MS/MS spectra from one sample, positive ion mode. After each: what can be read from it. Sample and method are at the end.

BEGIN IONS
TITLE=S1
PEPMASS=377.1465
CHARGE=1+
110.0719 2
120.0820 4
129.1019 2
136.0398 3
137.0599 4
147.0437 2
172.0868 18 C10H10N3+
173.0885 2
177.0561 2
198.0652 3 C11H8N3O+
200.0794 4
216.0769 11
243.0870 100
244.0923 9
293.0767 2
302.0953 3
321.0741 2
359.1318 6
377.1460 34 precursor
END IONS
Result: Tentative: Riboflavin (C17H20N4O6, [M+H]+), Cc1cc2nc3c(=O)[nH]c(=O)nc-3n(CC(O)C(O)C(O)CO)c2cc1C, or a close isomer. (Pteridines and derivatives). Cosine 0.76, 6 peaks. RT = 3.3 min

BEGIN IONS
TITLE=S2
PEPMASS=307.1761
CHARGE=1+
114.1025 3 C5H12N3+
117.0330 6 C8H5O+
145.0281 42 C9H5O2+
146.0309 3
149.0598 6 C9H9O2+
175.0379 2
177.0545 100 C10H9O3+
178.0575 10
248.1276 3 C14H18NO3+
251.0907 5
307.1754 5 precursor
END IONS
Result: Tentative: Feruloyl agmatine (C15H22N4O3, [M+H]+), COc1cc(C=CC(=O)NCCCCN=C(N)N)ccc1O, or a close isomer. Class: Phenylpropanoids and polyketides / Cinnamic acids and derivatives. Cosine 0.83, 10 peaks. RT = 3.1 min

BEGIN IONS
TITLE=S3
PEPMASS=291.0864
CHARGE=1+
70.0664 3
110.0716 2
119.0486 9 C8H7O+
123.0435 63 C7H7O2+
124.0470 6
128.1188 2
133.0625 3
135.0437 2 C8H7O2+
136.0608 29
137.0623 3
139.0384 100 C7H7O3+
140.0429 7
143.0501 5
144.0800 8
147.0437 63 C9H7O2+
148.0473 5
161.0605 15 C10H9O2+
163.0391 5 C9H7O3+
165.0543 5 C9H9O3+
177.0542 3 C10H9O3+
179.0698 6 C10H11O3+
189.0544 6 C11H9O3+
201.1190 2
207.0661 10
208.0717 2
218.1199 3
248.1517 3
END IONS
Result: Neutral formula C15H14O6 ([M+H]+); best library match epicatechin, SMILES Oc1cc(O)c2c(c1)OC(c1ccc(O)c(O)c1)C(O)C2. Alternative with the same formula: 3`,4,4`,5,7-Pentahydroxyflavan (Oc1cc(O)c2c(c1)OC(c1ccc(O)c(O)c1)CC2O). Compound class: Phenylpropanoids and polyketides / Flavonoids. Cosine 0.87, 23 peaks. RT = 3.1 min

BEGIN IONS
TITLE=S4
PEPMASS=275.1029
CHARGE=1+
118.0643 8 C8H8N+
128.0600 3
129.0699 10 C10H9+
130.0653 8 C9H8N+
142.0627 2
144.0803 2
146.0597 2
147.0451 2
155.0725 2
156.0809 55 C11H10N+
157.0847 3
159.0914 16 C10H11N2+
166.0629 3
167.0699 3
168.0798 14 C12H10N+
169.0837 2
170.0635 3
183.0915 3
184.0754 100 C12H10NO+
185.0782 10
185.1076 3
188.0707 3
194.0592 5 C13H8NO+
195.0635 2
196.0746 4
198.0558 3
202.0865 49 C12H12NO2+
203.0889 3
209.1072 3
212.0723 6
240.0651 6 C14H10NO3+
258.0740 2
END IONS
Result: Formula C14H14N2O4 ([M+H]+), rings plus double bonds: 9. No structure assigned. RT = 3.1 min

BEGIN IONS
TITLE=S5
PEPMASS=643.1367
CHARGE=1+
86.0995 3
116.0706 3
120.0831 4 C5H14NS+
128.0693 6
133.0875 4
136.0792 2
149.0548 2
177.1087 3
188.0737 2
195.1185 2
213.1259 3
229.1530 2
235.1490 2
333.0641 100
334.0663 11
335.0642 4
337.1034 19
338.1069 3
349.1812 3
END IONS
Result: The ion is C24H28N8NaO8S2+. (p = 0.98). RT = 4.4 min

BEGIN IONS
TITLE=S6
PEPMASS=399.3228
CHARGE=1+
72.0810 25 C4H10N+
91.0535 10 C7H7+
105.0695 13 C8H9+
107.0873 8
117.0680 8
119.0863 14 C9H11+
131.0864 19 C10H11+
133.1033 7
134.0949 7
135.1160 8 C10H15+
136.0641 6
145.0999 16
147.0817 10
147.1196 7
153.0913 11 C9H13O2+
159.1183 14
173.0967 7 C12H13O+
173.1322 7 C13H17+
187.1118 9 C13H15O+
189.1200 7
206.1530 10 C13H20NO+
208.1686 13 C13H22NO+
215.1808 40
223.1812 8 C13H23N2O+
224.1632 58
225.1696 11
241.1920 29
257.1882 26
328.2645 100 C22H34NO+
329.2683 21
345.2898 38 C22H37N2O+
346.2747 29 C22H36NO2+
347.2743 8
363.2989 18 C22H39N2O2+
364.2830 9 C22H38NO3+
381.3130 16
END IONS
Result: C22H43N2O4+; most likely C22H42N2O4 as [M+H]+. No structure assigned. (p = 0.90). RT = 4.5 min

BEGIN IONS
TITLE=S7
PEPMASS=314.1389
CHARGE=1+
91.0548 4 C7H7+ benzyl/tropylium
93.0694 6 C7H9+
103.0542 8 C8H7+
105.0345 6
117.0336 16 C8H5O+
118.0364 2
121.0645 64 C8H9O+ from *CCc1ccc(O)cc1
122.0683 4
145.0282 70 C9H5O2+
146.0322 7
149.0594 27 C9H9O2+ from *C=Cc1ccc(O)c(OC)c1
150.0634 2
177.0546 100 C10H9O3+ feruloyl acylium
178.0585 8
314.1400 4 precursor
END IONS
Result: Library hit: feruloyltyramine; C18H19NO4; [M+H]+; COc1cc(C=CC(=O)NCCc2ccc(O)cc2)ccc1O. Compound class: Benzenoids / Phenols. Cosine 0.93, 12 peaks. RT = 4.4 min

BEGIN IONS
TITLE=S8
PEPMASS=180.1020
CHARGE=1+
80.0505 5
82.0656 8 C5H8N+
91.0561 6
94.0643 7 C6H8N+
95.0497 12 C6H7O+
106.0663 3
110.0591 12
110.0963 5
112.0753 27
113.0780 3
115.0551 4
117.0660 4
118.0648 8 C8H8N+
119.0728 9
120.0805 39 C8H10N+
121.0853 6
124.0719 5
134.0592 3 C8H8NO+
134.0961 24 C9H12N+
138.0914 24 C8H12NO+
143.0729 3
144.0801 19 C10H10N+
145.0658 4
147.0686 8
152.1075 4
162.0907 100 C10H12NO+
163.0953 9
167.0041 3
180.1032 14 precursor
END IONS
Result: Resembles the [M+H]+ spectrum of 5-acetyl-2,6-dimethyl-2,3-dihydro-1H-pyridin-4-one (CC(=O)C1=C(C)NC(C)CC1=O, m/z 168.1019); the precursor differs by +C. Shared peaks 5, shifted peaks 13. Formula C10H13NO2, [M+H]+. Treat the relationship as a lead only. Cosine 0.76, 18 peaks. RT = 3.2 min

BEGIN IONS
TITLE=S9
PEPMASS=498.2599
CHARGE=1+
129.1385 2
136.0674 2
145.0276 17 C9H5O2+
146.0326 2
146.1635 2
149.0588 3
157.1067 4
177.0544 100 C10H9O3+
178.0580 12
234.1125 38 C13H16NO3+
235.1148 7
248.1295 12
287.0559 2
304.2024 3
305.1862 7 C17H25N2O3+
322.2124 42 C17H28N3O3+
323.2172 9
325.1014 2
481.2328 18 C27H33N2O6+
482.2349 5
498.2598 22 precursor
END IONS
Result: The ion is C27H36N3O6+. Class: Cinnamic acids and derivatives. (p = 1.00). RT = 4.0 min

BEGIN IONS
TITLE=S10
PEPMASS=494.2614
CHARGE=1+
70.0647 5 C4H8N+
72.0820 7
86.0959 6 C5H12N+
113.0697 5
120.0809 48 C8H10N+
121.0829 6
131.0813 22 C5H11N2O2+
136.0778 9
141.0657 7 C6H9N2O2+
143.1175 100 C7H15N2O+
144.1223 5
147.1215 5
159.0766 55 C6H11N2O3+
166.0854 78 C9H12NO2+
167.0876 10
171.1119 55 C8H15N2O2+
172.1187 4
173.1266 7
177.1013 16 C10H13N2O+
183.1151 6
201.1244 10
216.1219 4
223.1075 74 C11H15N2O3+
224.1064 8 C15H14NO+
240.1344 4
254.1520 6
272.1612 13 C12H22N3O4+
279.1311 6
299.1605 22 C14H23N2O5+
306.1433 5
311.1690 7
324.1553 46 C15H22N3O5+
325.1562 7
329.1894 6
334.1433 4 C21H20NO3+
476.2470 5
END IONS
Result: C23H36N5O7+; most likely C23H35N5O7 as [M+H]+. No structure assigned. Class: Polypeptides. (p = 0.99). RT = 3.4 min

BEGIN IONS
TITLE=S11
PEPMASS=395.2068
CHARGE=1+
120.0798 8
121.0666 11
121.1008 9 C9H13+
135.0803 67 C9H11O+
149.0213 11
159.1159 11 C12H15+
163.1110 9 C11H15O+
175.0771 13
177.1265 17 C12H17O+
187.0748 9 C12H11O2+
187.1122 22 C13H15O+
189.1280 12 C13H17O+
201.0923 8
205.0844 13
205.1200 10
215.0698 11 C13H11O3+
215.1051 12
225.0373 8
229.1193 15
233.1154 17
237.0905 11
247.1321 11 C15H19O3+
257.1135 13
261.1469 33
265.0867 29
271.1296 16
275.1277 44 C16H19O4+
289.1435 100 C17H21O4+
290.1433 20
303.2019 9
313.1796 18 C20H25O3+
317.1747 13 C19H25O4+
331.1914 100 C20H27O4+
332.1949 21
359.1851 11 C21H27O5+
395.2113 11
END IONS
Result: C21H31O7+; most likely C21H30O7 as [M+H]+. No structure assigned. Class: Prenol lipids. (p = 0.95). RT = 4.2 min

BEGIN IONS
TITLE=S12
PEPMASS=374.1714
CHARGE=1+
70.0656 18 C4H8N+
84.0450 13 C4H6NO+
86.0962 2
120.0808 53 C8H10N+
121.0841 4
131.0472 2
149.0580 3
166.0860 17 C9H12NO2+
181.0971 100 C9H13N2O2+
182.0998 8
209.0913 29 C10H13N2O3+
210.0948 3
211.0975 3
263.1408 10
END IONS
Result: C19H24N3O5+; most likely C19H23N3O5 as [M+H]+. No structure assigned. (p = 0.74). RT = 3.7 min.
Candidates for C19H23N3O5 [M+H]+, with the chance of each: O=C1CCC(C(=O)N2CCCC2C(=O)NC(Cc2ccccc2)C(=O)O)N1 (in silico): 12%; O=C1CCC(C(=O)NC(Cc2ccccc2)C(=O)N2CCCC2C(=O)O)N1: 5%; other: 83%

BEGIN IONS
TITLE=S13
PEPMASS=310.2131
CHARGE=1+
91.0549 9 C7H7+
95.0584 3
98.0604 4 C5H8NO+
110.0715 100 C5H8N3+ histidine immonium
111.0732 8
115.0394 15 C5H7O3+
120.0807 30 C8H10N+
121.0834 5
131.0011 7
131.0486 4 C9H7O+
143.0705 9 C7H11O3+
144.0625 8
144.0853 4
145.0722 3
146.0592 6 C9H8NO+
149.0133 7
156.0773 52 C6H10N3O2+ from *NC(Cc1c[nH]cn1)C(=O)O
157.0821 4
216.1011 27
217.1068 4
END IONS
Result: Level 2: C10:0 N-Acyl Histidine | C16H27N3O3 | [M+H]+ | CCCCCCCCCC(=O)NC(Cc1c[nH]cn1)C(=O)O. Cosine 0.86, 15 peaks. RT = 4.8 min

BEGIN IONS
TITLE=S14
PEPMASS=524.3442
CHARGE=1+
70.0651 3
86.0960 4
116.0709 6 C5H10NO2+
120.0808 2
169.1335 53 C9H17N2O+
170.1356 7
183.0762 3
185.1636 5
197.1283 100 C10H17N2O2+
198.1312 11
213.1595 6 C11H21N2O2+
215.1394 5 C10H19N2O3+
219.1009 5 C13H15O3+
240.0985 6 C10H14N3O4+
258.1087 3
310.2123 76 C16H28N3O3+
311.2153 13
381.2856 10 C20H37N4O3+
382.2900 3
409.2811 13 C21H37N4O4+
410.2816 4
524.3467 4 precursor
END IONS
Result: C26H46N5O6+; most likely C26H45N5O6 as [M+H]+. No structure assigned. Class: Polypeptides. (p = 0.95). RT = 3.9 min.
Candidates for C26H45N5O6 [M+H]+, with the chance of each: CC(C)CC(NC(=O)C(N)C(C)C)C(=O)N1CCCC1C(=O)NC(C(=O)N1CCCC1C(=O)O)C(C)C: 45%; CCC(C)C(NC(=O)C(N)C(C)C)C(=O)N1CCCC1C(=O)NC(C(=O)N1CCCC1C(=O)O)C(C)C (in silico): 5%; other: 50%

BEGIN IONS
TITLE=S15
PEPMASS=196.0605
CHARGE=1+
95.0491 7 C6H7O+
107.0335 11 C3H7O4+
107.0476 12
110.0727 8
122.0583 9
134.0240 6 C7H4NO2+
135.0324 27
138.0678 23 C8H10O2+•
139.0677 6
149.0535 5
150.0544 100 C8H8NO2+
154.0620 5
END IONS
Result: C9H10NO4+; most likely C9H9NO4 as [M+H]+. No structure assigned. (p = 0.93). RT = 3.1 min.
Candidates for C9H9NO4 [M+H]+, with the chance of each: 2-Hydroxy-7-methoxy-2H-1,4-benzoxazin-3(4H)-one, COc1ccc2c(c1)OC(O)C(=O)N2: 29%; other: 71%

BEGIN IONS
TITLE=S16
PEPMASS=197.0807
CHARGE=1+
68.9980 3
79.0543 3
85.0646 2
91.0560 3
95.0490 10 C6H7O+
103.0533 5 C8H7+
105.0456 3
105.0708 19 C8H9+
107.0483 4 C7H7O+
109.0639 6 C7H9O+
110.0691 3
111.0453 6
111.0802 5 C7H11O+
113.0590 21 C6H9O2+
115.0541 9 C9H7+
119.0521 2
121.0407 3
123.0438 100 C7H7O2+
123.0810 3
124.0479 5
126.0301 9
127.0381 16 C6H7O3+
133.0654 9 C9H9O+
133.1031 4
136.0503 3
138.0648 9
139.0389 15 C7H7O3+
143.0495 4
150.0289 3
151.0746 54 C9H11O2+
152.0768 7
161.0598 31 C10H9O2+
162.0583 5
163.0387 12 C9H7O3+
164.0459 28 C9H8O3+•
179.0702 26 C10H11O3+
END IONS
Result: C10H13O4+; most likely C10H12O4 as [M+H]+. No structure assigned. (p = 1.00). RT = 3.7 min.
Candidates for C10H12O4 [M+H]+, with the chance of each: Phlorisobutyrophenone, CC(C)C(=O)c1c(O)cc(O)cc1O: 34%; 1-(2,4,6-trihydroxyphenyl)butan-1-one, CCCC(=O)c1c(O)cc(O)cc1O: 12%; 1-(2,4,6-trihydroxyphenyl)butan-2-one, CCC(=O)Cc1c(O)cc(O)cc1O: 7%; 2',4',5'-Trihydroxybutyrophenone, CCCC(=O)c1cc(O)c(O)cc1O: 6%; 1-(2,4-dihydroxy-6-methoxyphenyl)propan-1-one, CCC(=O)c1c(O)cc(O)cc1OC: 5%; other: 36%

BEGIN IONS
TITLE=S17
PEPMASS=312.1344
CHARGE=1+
105.0324 38 C5H3N3+•
129.0696 5 C10H9+
131.0016 12
149.0124 11
149.0590 100 C9H9O2+
150.0624 6
156.0803 34 C11H10N+
157.0837 7
168.0831 10
182.0947 7
188.0738 12
194.0964 11 C14H12N+
195.0923 5 C13H11N2+
221.1045 5
222.0887 6
223.0860 9 C14H11N2O+
239.0475 5
267.1093 4
295.1084 80 C17H15N2O3+
296.1089 11
312.1322 16 precursor
END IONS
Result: The ion is C17H18N3O3+. (p = 0.97). RT = 4.5 min

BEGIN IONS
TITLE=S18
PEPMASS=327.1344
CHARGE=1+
129.0694 12 C10H9+
156.0810 100 C11H10N+
157.0835 11
184.0758 43 C12H10NO+
185.0773 4
203.1166 3
212.0708 22 C13H10NO2+
END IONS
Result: Level 4: C18H18N2O4 | [M+H]+. RT = 5.0 min

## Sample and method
Source given for the study: food metagenome
MS platform: maXis
Extract: ethanol-water
Material: beverage
Method: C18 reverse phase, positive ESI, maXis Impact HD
Title: GFOP - Food - Plate1-26;28
Repository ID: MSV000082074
